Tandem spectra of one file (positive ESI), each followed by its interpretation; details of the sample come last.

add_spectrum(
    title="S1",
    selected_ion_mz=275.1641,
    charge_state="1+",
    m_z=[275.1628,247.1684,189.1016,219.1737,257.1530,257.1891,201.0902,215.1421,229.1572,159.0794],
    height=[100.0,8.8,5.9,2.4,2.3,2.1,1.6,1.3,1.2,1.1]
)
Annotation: The ion is C17H23O3+. Eluted at 8.2 min.
Peak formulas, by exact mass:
- 275.1628 = C17H23O3+ (precursor)
- 257.1530 = C17H21O2+ (loss of H2O)
- 247.1684 = C16H23O2+ (loss of CO)
- 229.1572 = C16H21O+ (loss of CH2O2)
- 219.1737 = C15H23O+ (loss of C2O2)
- 215.1421 = C15H19O+ (loss of C2H4O2)
- 201.0902 = C13H13O2+ (loss of C4H10O)
- 159.0794 = C11H11O+ (loss of C6H12O2)

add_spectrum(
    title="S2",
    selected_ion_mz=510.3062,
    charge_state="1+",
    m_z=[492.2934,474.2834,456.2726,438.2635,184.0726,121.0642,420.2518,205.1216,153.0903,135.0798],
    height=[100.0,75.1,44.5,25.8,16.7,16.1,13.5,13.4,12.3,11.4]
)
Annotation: The ion is C27H44NO8+. Eluted at 7.7 min.
Peak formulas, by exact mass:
- 492.2934 = C27H42NO7+ (loss of H2O)
- 474.2834 = C27H40NO6+ (loss of 2 H2O)
- 456.2726 = C27H38NO5+ (loss of 3 H2O)
- 438.2635 = C27H36NO4+ (loss of H8O4)
- 420.2518 = C27H34NO3+ (loss of H10O5)
- 205.1216 = C13H17O2+
- 184.0726 = C9H12O4+•
- 153.0903 = C9H13O2+
- 135.0798 = C9H11O+
- 121.0642 = C8H9O+

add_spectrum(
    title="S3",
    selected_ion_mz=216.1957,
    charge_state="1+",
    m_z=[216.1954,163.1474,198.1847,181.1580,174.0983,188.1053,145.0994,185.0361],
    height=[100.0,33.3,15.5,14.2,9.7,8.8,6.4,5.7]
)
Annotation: The ion is C12H26NO2+. Eluted at 6.0 min.
Peak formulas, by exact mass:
- 216.1954 = C12H26NO2+ (precursor)
- 198.1847 = C12H24NO+ (loss of H2O)
- 181.1580 = C12H21O+ (loss of H2O + NH3)
- 163.1474 = C12H19+ (loss of 2 H2O + NH3)

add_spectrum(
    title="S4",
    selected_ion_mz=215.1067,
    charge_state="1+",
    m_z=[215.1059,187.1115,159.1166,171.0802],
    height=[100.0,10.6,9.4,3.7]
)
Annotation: The ion is C14H15O2+. Eluted at 6.5 min.
Peak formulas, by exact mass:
- 215.1059 = C14H15O2+ (precursor)
- 187.1115 = C13H15O+ (loss of CO)
- 171.0802 = C12H11O+ (loss of C2H4O)
- 159.1166 = C12H15+ (loss of C2O2)

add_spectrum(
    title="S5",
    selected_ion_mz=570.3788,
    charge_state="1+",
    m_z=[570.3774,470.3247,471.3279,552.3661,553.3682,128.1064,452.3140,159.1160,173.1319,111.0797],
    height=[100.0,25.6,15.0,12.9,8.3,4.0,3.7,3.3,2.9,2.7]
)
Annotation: The ion is C34H52NO6+. Eluted at 6.4 min.
Peak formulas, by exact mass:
- 570.3774 = C34H52NO6+ (precursor)
- 552.3661 = C34H50NO5+ (loss of H2O)
- 470.3247 = C29H44NO4+ (loss of C5H8O2)
- 452.3140 = C29H42NO3+ (loss of C5H10O3)
- 173.1319 = C13H17+
- 159.1160 = C12H15+
- 128.1064 = C7H14NO+
- 111.0797 = C7H11O+

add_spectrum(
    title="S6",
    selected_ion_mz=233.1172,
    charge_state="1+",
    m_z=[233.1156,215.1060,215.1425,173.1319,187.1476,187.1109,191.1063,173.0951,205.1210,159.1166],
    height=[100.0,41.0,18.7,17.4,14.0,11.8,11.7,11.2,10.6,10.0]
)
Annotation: The ion is C14H17O3+. Eluted at 6.6 min.
Peak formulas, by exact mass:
- 233.1156 = C14H17O3+ (precursor)
- 215.1060 = C14H15O2+ (loss of H2O)
- 205.1210 = C13H17O2+ (loss of CO)
- 191.1063 = C12H15O2+ (loss of C2H2O)
- 187.1109 = C13H15O+ (loss of CH2O2)
- 173.0951 = C12H13O+ (loss of C2H4O2)
- 159.1166 = C12H15+ (loss of C2H2O3)

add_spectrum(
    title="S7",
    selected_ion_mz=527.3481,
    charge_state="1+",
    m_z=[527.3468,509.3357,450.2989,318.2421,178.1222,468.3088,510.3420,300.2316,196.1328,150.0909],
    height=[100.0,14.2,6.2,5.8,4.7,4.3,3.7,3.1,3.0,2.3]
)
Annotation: The ion is C31H47N2O5+. Eluted at 6.1 min.
Peak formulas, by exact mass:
- 527.3468 = C31H47N2O5+ (precursor)
- 510.3420 = C31H46N2O4+•
- 509.3357 = C31H45N2O4+ (loss of H2O)
- 468.3088 = C29H42NO4+ (loss of C2H5NO)
- 450.2989 = C29H40NO3+ (loss of C2H7NO2)
- 318.2421 = C20H32NO2+
- 300.2316 = C20H30NO+
- 196.1328 = C11H18NO2+
- 178.1222 = C11H16NO+
- 150.0909 = C9H12NO+

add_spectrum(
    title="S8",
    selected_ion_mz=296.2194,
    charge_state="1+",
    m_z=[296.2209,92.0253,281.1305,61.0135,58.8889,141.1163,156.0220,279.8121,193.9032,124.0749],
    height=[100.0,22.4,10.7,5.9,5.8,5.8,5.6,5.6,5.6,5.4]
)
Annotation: No confident match or formula. Eluted at 8.3 min.

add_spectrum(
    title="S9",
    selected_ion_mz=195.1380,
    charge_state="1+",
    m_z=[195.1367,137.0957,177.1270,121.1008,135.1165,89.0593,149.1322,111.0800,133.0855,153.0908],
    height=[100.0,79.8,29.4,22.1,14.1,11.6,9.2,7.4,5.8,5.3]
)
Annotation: The ion is C12H19O2+. Eluted at 6.0 min.
Peak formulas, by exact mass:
- 195.1367 = C12H19O2+ (precursor)
- 177.1270 = C12H17O+ (loss of H2O)
- 153.0908 = C9H13O2+ (loss of C3H6)
- 149.1322 = C11H17+ (loss of CH2O2)
- 137.0957 = C9H13O+ (loss of C3H6O)
- 135.1165 = C10H15+ (loss of C2H4O2)
- 121.1008 = C9H13+ (loss of C3H6O2)
- 111.0800 = C7H11O+ (loss of C5H8O)

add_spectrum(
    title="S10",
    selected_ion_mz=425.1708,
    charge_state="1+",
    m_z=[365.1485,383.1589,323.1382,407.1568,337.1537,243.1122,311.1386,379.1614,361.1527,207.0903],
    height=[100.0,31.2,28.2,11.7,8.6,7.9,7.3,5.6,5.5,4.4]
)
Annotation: Formula C23H24N2O6 ([M+H]+), rings plus double bonds: 13. No structure assigned. Eluted at 6.8 min.
Peak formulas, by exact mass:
- 383.1589 = C21H23N2O5+ (loss of C2H2O)
- 365.1485 = C21H21N2O4+ (loss of C2H4O2)
- 361.1527 = C22H21N2O3+ (loss of CH2O2 + H2O)
- 337.1537 = C20H21N2O3+ (loss of C3H4O3)
- 323.1382 = C19H19N2O3+ (loss of C4H6O3)
- 311.1386 = C18H19N2O3+ (loss of C5H6O3)
- 243.1122 = C14H15N2O2+ (loss of C9H10O4)
- 207.0903 = C14H11N2+

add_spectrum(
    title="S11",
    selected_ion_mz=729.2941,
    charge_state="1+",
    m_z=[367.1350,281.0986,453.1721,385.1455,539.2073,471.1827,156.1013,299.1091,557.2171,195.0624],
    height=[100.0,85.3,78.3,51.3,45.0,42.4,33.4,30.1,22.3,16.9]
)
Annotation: C32H50NaO17+; most likely C32H50O17 as [M+Na]+. No structure assigned. Likely class: Carboxylic acids and derivatives. Eluted at 8.2 min.
Possible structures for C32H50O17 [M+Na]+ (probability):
- 0.23 CC(O)CC(=O)OC(C)CC(=O)OC(C)CC(=O)OC(C)CC(=O)OC(C)CC(=O)OC(C)CC(=O)OC(C)CC(=O)OC(C)CC(=O)O (in silico)
- 0.77 not listed
Peak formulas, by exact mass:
- 557.2171 = C24H38NaO13+ (loss of C8H12O4)
- 539.2073 = C24H36NaO12+ (loss of C8H14O5)
- 453.1721 = C20H30NaO10+
- 385.1455 = C16H26NaO9+
- 367.1350 = C16H24NaO8+
- 299.1091 = C12H20NaO7+
- 281.0986 = C12H18NaO6+
- 195.0624 = C8H12NaO4+

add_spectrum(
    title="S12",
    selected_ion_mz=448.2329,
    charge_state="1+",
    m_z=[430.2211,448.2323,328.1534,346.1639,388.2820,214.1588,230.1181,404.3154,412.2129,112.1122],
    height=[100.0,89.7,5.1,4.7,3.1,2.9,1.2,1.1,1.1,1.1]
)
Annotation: C24H34NO7+; most likely C24H33NO7 as [M+H]+. No structure assigned. Eluted at 6.7 min.
Peak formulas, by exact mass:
- 448.2323 = C24H34NO7+ (precursor)
- 430.2211 = C24H32NO6+ (loss of H2O)
- 346.1639 = C19H24NO5+ (loss of C5H10O2)
- 328.1534 = C19H22NO4+ (loss of C5H12O3)

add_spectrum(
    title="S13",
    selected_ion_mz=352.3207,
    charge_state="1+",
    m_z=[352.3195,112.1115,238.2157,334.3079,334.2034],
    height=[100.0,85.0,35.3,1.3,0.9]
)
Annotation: The ion is C22H42NO2+. Eluted at 6.3 min.
Peak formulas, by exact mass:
- 352.3195 = C22H42NO2+ (precursor)
- 238.2157 = C15H28NO+ (loss of C7H14O)
- 112.1115 = C7H14N+

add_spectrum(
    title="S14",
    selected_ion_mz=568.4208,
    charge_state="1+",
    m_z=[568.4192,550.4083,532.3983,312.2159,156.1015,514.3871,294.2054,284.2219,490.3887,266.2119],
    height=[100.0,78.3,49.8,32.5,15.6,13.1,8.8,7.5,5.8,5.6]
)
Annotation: Ion formula probably C32H58NO7+. Eluted at 8.0 min.
Peak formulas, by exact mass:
- 568.4192 = C32H58NO7+ (precursor)
- 550.4083 = C32H56NO6+ (loss of H2O)
- 532.3983 = C32H54NO5+ (loss of 2 H2O)
- 514.3871 = C32H52NO4+ (loss of 3 H2O)
- 490.3887 = C30H52NO4+ (loss of C2H6O3)
- 312.2159 = C17H30NO4+
- 294.2054 = C17H28NO3+
- 284.2219 = C16H30NO3+
- 156.1015 = C8H14NO2+

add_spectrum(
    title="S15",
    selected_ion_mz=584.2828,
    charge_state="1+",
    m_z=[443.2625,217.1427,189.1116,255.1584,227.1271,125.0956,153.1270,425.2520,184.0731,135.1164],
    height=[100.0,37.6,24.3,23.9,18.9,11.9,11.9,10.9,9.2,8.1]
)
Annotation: The ion is C25H47NO12P+. Likely class: Glycerophospholipids. Eluted at 6.2 min.
Peak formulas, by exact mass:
- 443.2625 = C23H39O8+ (loss of C2H8NO4P)
- 425.2520 = C23H37O7+ (loss of C2H10NO5P)
- 255.1584 = C14H23O4+
- 227.1271 = C12H19O4+
- 217.1427 = C11H21O4+
- 189.1116 = C9H17O4+
- 184.0731 = C5H15NO4P+
- 153.1270 = C10H17O+
- 135.1164 = C10H15+
- 125.0956 = C8H13O+

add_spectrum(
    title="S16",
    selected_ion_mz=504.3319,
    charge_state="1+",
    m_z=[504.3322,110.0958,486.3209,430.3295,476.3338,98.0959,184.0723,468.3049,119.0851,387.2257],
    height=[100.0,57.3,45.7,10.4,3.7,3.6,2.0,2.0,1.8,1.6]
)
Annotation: The ion is C29H46NO6+. Eluted at 6.2 min.
Peak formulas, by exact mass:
- 504.3322 = C29H46NO6+ (precursor)
- 486.3209 = C29H44NO5+ (loss of H2O)
- 476.3338 = C28H46NO5+ (loss of CO)
- 430.3295 = C27H44NO3+ (loss of C2H2O3)
- 110.0958 = C7H12N+
- 98.0959 = C6H12N+

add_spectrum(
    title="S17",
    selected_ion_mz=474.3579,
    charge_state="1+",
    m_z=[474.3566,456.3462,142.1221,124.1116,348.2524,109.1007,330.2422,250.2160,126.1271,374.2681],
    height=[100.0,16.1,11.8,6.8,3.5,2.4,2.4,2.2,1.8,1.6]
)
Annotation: The ion is C29H48NO4+. Eluted at 6.9 min.
Peak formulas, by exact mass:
- 474.3566 = C29H48NO4+ (precursor)
- 456.3462 = C29H46NO3+ (loss of H2O)
- 374.2681 = C23H36NO3+ (loss of C6H12O)
- 348.2524 = C21H34NO3+ (loss of C8H14O)
- 330.2422 = C21H32NO2+ (loss of C8H16O2)
- 250.2160 = C16H28NO+
- 142.1221 = C8H16NO+
- 126.1271 = C8H16N+
- 124.1116 = C8H14N+
- 109.1007 = C8H13+

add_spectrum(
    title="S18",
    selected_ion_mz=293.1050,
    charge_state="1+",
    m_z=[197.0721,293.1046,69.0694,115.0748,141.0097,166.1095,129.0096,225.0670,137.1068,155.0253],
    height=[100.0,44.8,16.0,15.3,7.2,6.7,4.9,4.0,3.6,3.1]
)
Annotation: Climbazole, C15H17ClN2O2, [M+H]+, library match (level 2). SMILES CC(C)(C)C(=O)C(Oc1ccc(Cl)cc1)n1ccnc1. Class: Phenol ethers. Eluted at 6.2 min.
Peak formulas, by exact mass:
- 293.1046 = C15H18ClN2O2+ (precursor)
- 225.0670 = C12H14ClO2+ (*C(Oc1ccc(Cl)cc1)C(=O)C(C)(C)C)
- 197.0721 = C11H14ClO+ (loss of C4H4N2O)
- 155.0253 = C8H8ClO+ (loss of C7H10N2O)
- 141.0097 = C7H6ClO+ (loss of C8H12N2O)
- 137.1068 = C8H13N2+ (loss of C7H5ClO2)
- 129.0096 = C6H6ClO+ (*Oc1ccc(Cl)cc1)
- 115.0748 = C6H11O2+ (loss of C9H7ClN2)
- 69.0694 = C5H9+

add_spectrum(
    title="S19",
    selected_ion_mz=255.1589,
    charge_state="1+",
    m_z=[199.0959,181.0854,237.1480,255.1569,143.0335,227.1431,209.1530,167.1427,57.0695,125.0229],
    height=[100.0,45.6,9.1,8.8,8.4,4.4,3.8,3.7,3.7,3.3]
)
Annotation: C14H23O4+; most likely C14H22O4 as [M+H]+. No structure assigned. Eluted at 7.8 min.
Possible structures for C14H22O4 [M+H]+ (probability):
- 0.06 dibutyl hex-3-ynedioate, CCCCOC(=O)CC#CCC(=O)OCCCC
- 0.05 dibutyl 2,3-dimethylidenebutanedioate, C=C(C(=C)C(=O)OCCCC)C(=O)OCCCC
- 0.89 not listed
Peak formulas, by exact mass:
- 255.1569 = C14H23O4+ (precursor)
- 237.1480 = C14H21O3+ (loss of H2O)
- 199.0959 = C10H15O4+ (loss of C4H8)
- 181.0854 = C10H13O3+ (loss of C4H10O)
- 143.0335 = C6H7O4+ (loss of C8H16)

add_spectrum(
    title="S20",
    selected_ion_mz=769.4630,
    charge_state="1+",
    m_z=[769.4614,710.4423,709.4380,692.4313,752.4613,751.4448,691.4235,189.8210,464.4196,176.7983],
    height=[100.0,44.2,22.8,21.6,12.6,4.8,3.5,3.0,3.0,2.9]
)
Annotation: Unassigned. Eluted at 7.6 min.

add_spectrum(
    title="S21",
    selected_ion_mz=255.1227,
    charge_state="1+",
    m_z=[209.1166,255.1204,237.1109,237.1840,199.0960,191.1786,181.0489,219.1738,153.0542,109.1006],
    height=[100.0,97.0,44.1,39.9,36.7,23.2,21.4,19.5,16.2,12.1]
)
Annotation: The ion is C13H19O5+. Eluted at 8.1 min.
Peak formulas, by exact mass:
- 255.1204 = C13H19O5+ (precursor)
- 237.1109 = C13H17O4+ (loss of H2O)
- 209.1166 = C12H17O3+ (loss of CH2O2)
- 199.0960 = C10H15O4+ (loss of C3H4O)
- 181.0489 = C9H9O4+ (loss of C4H10O)
- 153.0542 = C8H9O3+ (loss of C5H10O2)
- 109.1006 = C8H13+ (loss of C5H6O5)

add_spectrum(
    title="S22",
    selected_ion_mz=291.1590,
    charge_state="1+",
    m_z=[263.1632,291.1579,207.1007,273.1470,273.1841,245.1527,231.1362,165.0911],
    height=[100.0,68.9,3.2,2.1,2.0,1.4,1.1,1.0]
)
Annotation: The ion is C17H23O4+. Eluted at 8.1 min.
Peak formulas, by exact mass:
- 291.1579 = C17H23O4+ (precursor)
- 263.1632 = C16H23O3+ (loss of CO)

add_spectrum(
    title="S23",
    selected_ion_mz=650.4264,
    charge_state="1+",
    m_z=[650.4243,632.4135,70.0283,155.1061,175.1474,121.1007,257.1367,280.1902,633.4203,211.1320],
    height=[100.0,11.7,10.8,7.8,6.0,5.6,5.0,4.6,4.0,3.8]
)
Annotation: Ion formula probably C36H60NO9+. Eluted at 7.3 min.
Peak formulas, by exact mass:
- 650.4243 = C36H60NO9+ (precursor)
- 633.4203 = C36H59NO8+•
- 632.4135 = C36H58NO8+ (loss of H2O)
- 280.1902 = C16H26NO3+
- 257.1367 = C13H21O5+
- 211.1320 = C12H19O3+
- 175.1474 = C13H19+
- 155.1061 = C9H15O2+
- 121.1007 = C9H13+
- 70.0283 = C3H4NO+

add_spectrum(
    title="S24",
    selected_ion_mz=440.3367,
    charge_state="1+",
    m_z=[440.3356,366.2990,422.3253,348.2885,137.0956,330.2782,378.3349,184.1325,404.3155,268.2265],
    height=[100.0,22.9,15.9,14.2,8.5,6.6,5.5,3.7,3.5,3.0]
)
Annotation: The ion is C25H46NO5+. Eluted at 7.0 min.
Peak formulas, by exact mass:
- 440.3356 = C25H46NO5+ (precursor)
- 422.3253 = C25H44NO4+ (loss of H2O)
- 404.3155 = C25H42NO3+ (loss of 2 H2O)
- 378.3349 = C24H44NO2+ (loss of CH2O3)
- 366.2990 = C22H40NO3+ (loss of C3H6O2)
- 348.2885 = C22H38NO2+ (loss of C3H8O3)
- 330.2782 = C22H36NO+ (loss of C3H10O4)
- 268.2265 = C16H30NO2+ (loss of C9H16O3)
- 184.1325 = C10H18NO2+
- 137.0956 = C9H13O+

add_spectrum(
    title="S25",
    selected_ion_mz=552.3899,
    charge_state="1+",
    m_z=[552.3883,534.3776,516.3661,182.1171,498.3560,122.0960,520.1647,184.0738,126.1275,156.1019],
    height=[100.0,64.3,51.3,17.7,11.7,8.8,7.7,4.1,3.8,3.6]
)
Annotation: The ion is C31H54NO7+. Eluted at 6.7 min.
Peak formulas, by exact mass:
- 552.3883 = C31H54NO7+ (precursor)
- 534.3776 = C31H52NO6+ (loss of H2O)
- 516.3661 = C31H50NO5+ (loss of 2 H2O)
- 498.3560 = C31H48NO4+ (loss of 3 H2O)
- 182.1171 = C10H16NO2+
- 156.1019 = C8H14NO2+
- 126.1275 = C8H16N+
- 122.0960 = C8H12N+

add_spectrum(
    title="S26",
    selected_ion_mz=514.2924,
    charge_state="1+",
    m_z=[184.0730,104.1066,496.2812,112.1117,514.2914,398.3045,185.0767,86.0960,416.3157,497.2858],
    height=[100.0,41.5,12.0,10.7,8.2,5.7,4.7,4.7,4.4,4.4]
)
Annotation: LPC 18:5, C26H44NO7P, [M+H]+; lysophosphatidylcholine by its class-specific fragments. Eluted at 8.3 min.
Peak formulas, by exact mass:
- 514.2914 = C26H45NO7P+ (precursor)
- 496.2812 = C26H43NO6P+ (loss of H2O)
- 184.0730 = C5H15NO4P+
- 112.1117 = C7H14N+
- 104.1066 = C5H14NO+
- 86.0960 = C5H12N+

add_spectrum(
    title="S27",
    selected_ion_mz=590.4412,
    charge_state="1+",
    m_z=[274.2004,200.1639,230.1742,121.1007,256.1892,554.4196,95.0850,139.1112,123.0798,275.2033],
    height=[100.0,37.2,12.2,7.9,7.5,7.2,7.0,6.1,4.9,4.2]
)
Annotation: Ion formula probably C35H60NO6+. Eluted at 7.3 min.
Peak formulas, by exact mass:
- 554.4196 = C35H56NO4+ (loss of 2 H2O)
- 274.2004 = C14H28NO4+
- 256.1892 = C14H26NO3+
- 230.1742 = C12H24NO3+
- 200.1639 = C11H22NO2+
- 139.1112 = C9H15O+
- 123.0798 = C8H11O+
- 121.1007 = C9H13+
- 95.0850 = C7H11+

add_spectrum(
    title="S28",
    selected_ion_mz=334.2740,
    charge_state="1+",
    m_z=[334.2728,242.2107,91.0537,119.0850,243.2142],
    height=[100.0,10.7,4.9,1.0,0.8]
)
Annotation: C21H36NO2+; most likely C21H36NO2 as [M]+. No structure assigned. Eluted at 6.4 min.
Possible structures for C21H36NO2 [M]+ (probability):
- 0.15 C[N+](C)(CCCCCCCCCCCC(=O)O)Cc1ccccc1 (in silico)
- 0.05 benzyl-(2-decoxy-2-oxoethyl)-dimethylazanium, CCCCCCCCCCOC(=O)C[N+](C)(C)Cc1ccccc1
- 0.80 not listed
Peak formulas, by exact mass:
- 334.2728 = C21H36NO2+ (precursor)
- 242.2107 = C14H28NO2+ (loss of C7H8)
- 119.0850 = C9H11+
- 91.0537 = C7H7+

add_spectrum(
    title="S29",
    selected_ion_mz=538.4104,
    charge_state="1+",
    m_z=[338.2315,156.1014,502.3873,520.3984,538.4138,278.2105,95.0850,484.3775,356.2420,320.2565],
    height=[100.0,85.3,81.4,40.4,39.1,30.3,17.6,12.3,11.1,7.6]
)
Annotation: C31H56NO6+; most likely C31H55NO6 as [M+H]+. No structure assigned. Eluted at 6.9 min.
Peak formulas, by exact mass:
- 538.4138 = C31H56NO6+ (precursor)
- 520.3984 = C31H54NO5+ (loss of H2O)
- 502.3873 = C31H52NO4+ (loss of 2 H2O)
- 484.3775 = C31H50NO3+ (loss of 3 H2O)
- 356.2420 = C19H34NO5+ (loss of C12H22O)
- 338.2315 = C19H32NO4+
- 320.2565 = C20H34NO2+
- 278.2105 = C17H28NO2+
- 156.1014 = C8H14NO2+
- 95.0850 = C7H11+

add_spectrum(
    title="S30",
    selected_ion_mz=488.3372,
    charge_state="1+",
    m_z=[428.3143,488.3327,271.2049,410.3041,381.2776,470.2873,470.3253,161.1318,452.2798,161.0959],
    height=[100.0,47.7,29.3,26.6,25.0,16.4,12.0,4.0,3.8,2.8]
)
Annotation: The ion is C29H46NO5+. Likely class: Steroids and steroid derivatives. Eluted at 6.8 min.
Peak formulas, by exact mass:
- 488.3327 = C29H46NO5+ (precursor)
- 470.3253 = C29H44NO4+ (loss of H2O)
- 428.3143 = C27H42NO3+ (loss of C2H4O2)
- 410.3041 = C27H40NO2+ (loss of C2H6O3)
- 381.2776 = C26H37O2+ (loss of C3H9NO3)
- 271.2049 = C19H27O+
- 161.1318 = C12H17+

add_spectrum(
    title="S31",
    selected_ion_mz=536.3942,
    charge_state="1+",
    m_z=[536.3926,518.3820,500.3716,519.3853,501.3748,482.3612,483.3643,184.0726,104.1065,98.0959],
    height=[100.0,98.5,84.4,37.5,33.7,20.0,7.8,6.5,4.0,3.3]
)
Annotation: The ion is C31H54NO6+. Eluted at 8.3 min.
Peak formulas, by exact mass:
- 536.3926 = C31H54NO6+ (precursor)
- 518.3820 = C31H52NO5+ (loss of H2O)
- 500.3716 = C31H50NO4+ (loss of 2 H2O)
- 482.3612 = C31H48NO3+ (loss of 3 H2O)
- 104.1065 = C5H14NO+

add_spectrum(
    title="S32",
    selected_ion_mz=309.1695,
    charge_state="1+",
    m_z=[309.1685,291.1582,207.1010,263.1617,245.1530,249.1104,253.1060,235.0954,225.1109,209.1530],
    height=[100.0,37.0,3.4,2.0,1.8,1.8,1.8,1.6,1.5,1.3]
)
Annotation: C17H25O5+; most likely C17H24O5 as [M+H]+. No structure assigned. Eluted at 8.0 min.
Peak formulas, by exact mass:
- 309.1685 = C17H25O5+ (precursor)
- 291.1582 = C17H23O4+ (loss of H2O)
- 253.1060 = C13H17O5+ (loss of C4H8)
- 249.1104 = C14H17O4+ (loss of C3H8O)
- 245.1530 = C16H21O2+ (loss of CH2O2 + H2O)
- 235.0954 = C13H15O4+ (loss of C4H10O)
- 207.1010 = C12H15O3+ (loss of C5H10O2)

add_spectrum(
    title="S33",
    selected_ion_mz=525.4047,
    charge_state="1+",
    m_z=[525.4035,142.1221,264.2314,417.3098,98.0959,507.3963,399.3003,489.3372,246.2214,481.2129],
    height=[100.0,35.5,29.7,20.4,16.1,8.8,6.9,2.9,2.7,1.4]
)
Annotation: Ion formula probably C33H53N2O3+. Eluted at 7.3 min.
Peak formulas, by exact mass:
- 525.4035 = C33H53N2O3+ (precursor)
- 417.3098 = C25H41N2O3+ (loss of C8H12)
- 399.3003 = C25H39N2O2+ (loss of C8H14O)
- 264.2314 = C17H30NO+
- 246.2214 = C17H28N+
- 142.1221 = C8H16NO+
- 98.0959 = C6H12N+

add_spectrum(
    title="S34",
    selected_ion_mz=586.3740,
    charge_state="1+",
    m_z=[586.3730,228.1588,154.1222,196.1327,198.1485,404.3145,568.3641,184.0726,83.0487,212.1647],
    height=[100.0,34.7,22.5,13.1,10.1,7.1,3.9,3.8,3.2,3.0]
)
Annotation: Best formula C34H51NO7 as [M+H]+; not identified further. Eluted at 6.3 min.
Peak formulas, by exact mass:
- 586.3730 = C34H52NO7+ (precursor)
- 404.3145 = C25H42NO3+ (loss of C9H10O4)
- 228.1588 = C12H22NO3+
- 198.1485 = C11H20NO2+
- 196.1327 = C11H18NO2+
- 184.0726 = C9H12O4+•
- 154.1222 = C9H16NO+
- 83.0487 = C5H7O+

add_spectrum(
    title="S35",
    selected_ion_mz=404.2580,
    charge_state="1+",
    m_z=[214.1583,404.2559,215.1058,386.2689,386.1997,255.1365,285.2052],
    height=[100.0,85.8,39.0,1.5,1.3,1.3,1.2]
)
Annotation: Ion formula probably C27H34NO2+. Eluted at 6.3 min.
Peak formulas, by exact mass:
- 404.2559 = C27H34NO2+ (precursor)
- 215.1058 = C14H15O2+ (loss of C13H19N)
- 214.1583 = C15H20N+ (loss of C12H14O2)

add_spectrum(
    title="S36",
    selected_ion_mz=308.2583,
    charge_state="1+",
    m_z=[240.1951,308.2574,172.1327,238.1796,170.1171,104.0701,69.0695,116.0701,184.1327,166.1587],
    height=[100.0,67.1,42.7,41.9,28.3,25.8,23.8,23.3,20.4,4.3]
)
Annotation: The ion is C19H34NO2+. Eluted at 5.9 min.
Peak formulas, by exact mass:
- 308.2574 = C19H34NO2+ (precursor)
- 240.1951 = C14H26NO2+ (loss of C5H8)
- 238.1796 = C14H24NO2+ (loss of C5H10)
- 184.1327 = C10H18NO2+ (loss of C9H16)
- 172.1327 = C9H18NO2+ (loss of C10H16)
- 170.1171 = C9H16NO2+ (loss of C10H18)
- 166.1587 = C11H20N+ (loss of C8H14O2)
- 116.0701 = C5H10NO2+ (loss of C14H24)
- 104.0701 = C4H10NO2+
- 69.0695 = C5H9+

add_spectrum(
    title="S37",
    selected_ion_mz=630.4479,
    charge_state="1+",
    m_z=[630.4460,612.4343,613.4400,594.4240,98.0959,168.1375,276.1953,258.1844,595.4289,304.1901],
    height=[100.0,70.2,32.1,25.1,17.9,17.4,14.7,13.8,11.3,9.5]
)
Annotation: The ion is C36H60N3O6+. Eluted at 7.5 min.
Peak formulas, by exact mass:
- 630.4460 = C36H60N3O6+ (precursor)
- 612.4343 = C36H58N3O5+ (loss of H2O)
- 594.4240 = C36H56N3O4+ (loss of 2 H2O)
- 304.1901 = C18H26NO3+
- 276.1953 = C17H26NO2+
- 258.1844 = C17H24NO+
- 168.1375 = C10H18NO+
- 98.0959 = C6H12N+

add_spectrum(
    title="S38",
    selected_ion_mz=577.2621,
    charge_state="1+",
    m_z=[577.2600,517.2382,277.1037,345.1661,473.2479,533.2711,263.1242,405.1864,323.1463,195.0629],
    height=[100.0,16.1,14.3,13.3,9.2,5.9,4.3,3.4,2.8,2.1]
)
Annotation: C28H42NaO11+; most likely C28H42O11 as [M+Na]+. No structure assigned. Eluted at 5.9 min.
Peak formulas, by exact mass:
- 577.2600 = C28H42NaO11+ (precursor)
- 533.2711 = C27H42NaO9+ (loss of CO2)
- 517.2382 = C26H38NaO9+ (loss of C2H4O2)
- 473.2479 = C25H38NaO7+ (loss of C3H4O4)
- 405.1864 = C20H30NaO7+ (loss of C8H12O4)
- 345.1661 = C18H26NaO5+
- 323.1463 = C15H24NaO6+
- 277.1037 = C13H18NaO5+
- 263.1242 = C13H20NaO4+
- 195.0629 = C8H12NaO4+

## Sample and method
Source given for the study: environmental samples
Acquired on: LTQ Orbitrap Elite
Study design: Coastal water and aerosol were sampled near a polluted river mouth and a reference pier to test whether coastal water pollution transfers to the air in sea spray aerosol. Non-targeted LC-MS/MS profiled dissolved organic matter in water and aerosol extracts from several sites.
Run details: extract: PPL solid-phase extraction; material: seawater or river water; setting: surf zone; latitude and longitude as deposited: 32.87 N, 117.26 W; method: LC-MS/MS positive mode, LTQ Orbitrap Elite
Project: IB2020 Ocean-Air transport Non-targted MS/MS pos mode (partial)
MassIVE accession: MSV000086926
